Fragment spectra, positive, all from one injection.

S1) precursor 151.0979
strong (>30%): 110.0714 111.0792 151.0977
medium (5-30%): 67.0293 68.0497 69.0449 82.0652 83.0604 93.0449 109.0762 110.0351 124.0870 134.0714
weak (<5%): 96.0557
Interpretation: The ion is C7H11N4+. RT 5.3 min.
Annotated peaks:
- 151.0977: C7H11N4+ (precursor)
- 134.0714: C7H8N3+ (NH3 lost)
- 124.0870: C6H10N3+ (HCN lost)
- 110.0714: C5H8N3+ (C2H3N lost)
- 109.0762: C6H9N2+ (CH2N2 lost)
- 96.0557: C4H6N3+ (C3H5N lost)
- 93.0449: C5H5N2+ (C2H6N2 lost)
- 83.0604: C4H7N2+ (C3H4N2 lost)
- 82.0652: C5H8N+ (C2H3N3 lost)
- 69.0449: C3H5N2+ (C4H6N2 lost)
- 68.0497: C4H6N+ (C3H5N3 lost)
- 67.0293: C3H3N2+ (C4H8N2 lost)

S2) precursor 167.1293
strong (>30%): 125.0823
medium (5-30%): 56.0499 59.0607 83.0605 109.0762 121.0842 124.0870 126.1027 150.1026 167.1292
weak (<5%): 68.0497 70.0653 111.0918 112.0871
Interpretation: The ion is C8H15N4+. RT 5.3 min.
Annotated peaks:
- 167.1292: C8H15N4+ (precursor)
- 150.1026: C8H12N3+ (NH3 lost)
- 126.1027: C6H12N3+ (C2H3N lost)
- 125.0823: C5H9N4+ (C3H6 lost)
- 124.0870: C6H10N3+ (C2H5N lost)
- 112.0871: C5H10N3+ (C3H5N lost)
- 111.0918: C6H11N2+ (C2H4N2 lost)
- 109.0762: C6H9N2+ (C2H6N2 lost)
- 83.0605: C4H7N2+ (C4H8N2 lost)
- 70.0653: C4H8N+ (C4H7N3 lost)
- 68.0497: C4H6N+ (C4H9N3 lost)
- 59.0607: C2H7N2+ (C6H8N2 lost)
- 56.0499: C3H6N+ (C5H9N3 lost)

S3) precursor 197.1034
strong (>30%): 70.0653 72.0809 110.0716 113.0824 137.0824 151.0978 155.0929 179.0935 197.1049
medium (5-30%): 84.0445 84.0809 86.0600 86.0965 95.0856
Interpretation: Ion formula probably C8H13N4O2+. RT 5.3 min.
Annotated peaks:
- 197.1049: C8H13N4O2+ (precursor)
- 179.0935: C8H11N4O+ (H2O lost)
- 155.0929: C6H11N4O+ (C2H2O lost)
- 151.0978: C7H11N4+ (CH2O2 lost)
- 137.0824: C6H9N4+ (C2H4O2 lost)
- 113.0824: C4H9N4+ (C4H4O2 lost)
- 110.0716: C5H8N3+ (C3H5NO2 lost)
- 86.0965: C5H12N+ (C3HN3O2 lost)
- 86.0600: C4H8NO+ (C4H5N3O lost)
- 84.0809: C5H10N+ (C3H3N3O2 lost)
- 84.0445: C4H6NO+ (C4H7N3O lost)
- 72.0809: C4H10N+ (C4H3N3O2 lost)
- 70.0653: C4H8N+ (C4H5N3O2 lost)

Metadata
Organism: Mus musculus
MS platform: Q Exactive
Sample metadata: setting: 7.5 cm from anus; method: reverse phase C8, positive ESI, Q Exactive Plus, ddMS2; health: healthy; time: 12 days post infection; material: large intestine tissue; treatment: uninfected control
Project: Mice GIMap Large-Intestine Positive
